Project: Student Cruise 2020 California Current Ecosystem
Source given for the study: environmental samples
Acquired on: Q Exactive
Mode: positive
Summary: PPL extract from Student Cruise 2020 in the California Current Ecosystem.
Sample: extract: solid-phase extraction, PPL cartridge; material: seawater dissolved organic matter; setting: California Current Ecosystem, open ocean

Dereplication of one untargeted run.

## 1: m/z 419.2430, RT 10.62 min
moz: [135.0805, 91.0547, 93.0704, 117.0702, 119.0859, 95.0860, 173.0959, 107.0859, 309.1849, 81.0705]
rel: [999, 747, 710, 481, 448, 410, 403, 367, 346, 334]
ion: ["C9H11O+", "C7H7+", "C7H9+", "C9H9+", "C9H11+", "C7H11+", "C12H13O+", "C8H11+", "C21H25O2+", "C6H9+"]
Assignment: Best ion formula, uncertain: C24H35O6+.

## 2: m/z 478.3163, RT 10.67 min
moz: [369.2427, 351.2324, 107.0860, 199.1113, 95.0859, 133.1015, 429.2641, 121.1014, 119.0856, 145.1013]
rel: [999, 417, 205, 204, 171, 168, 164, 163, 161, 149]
ion: ["C24H33O3+", "C24H31O2+", "C8H11+", "C14H15O+", "C7H11+", "C10H13+", "C26H37O5+ (CH7NO lost)", "C9H13+", "C9H11+", "C11H13+"]
Assignment: Best ion formula, uncertain: C27H44NO6+.

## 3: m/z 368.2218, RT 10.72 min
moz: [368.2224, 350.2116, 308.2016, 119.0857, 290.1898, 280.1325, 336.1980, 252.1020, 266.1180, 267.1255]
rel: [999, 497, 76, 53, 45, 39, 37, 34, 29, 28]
ion: ["precursor", "C23H28NO2+ (H2O lost)", "C21H26NO+ (C2H4O2 lost)", "C9H11+", null, null, null, "C16H14NO2+", "C17H16NO2+", null]
Assignment: The ion is C23H30NO3+.
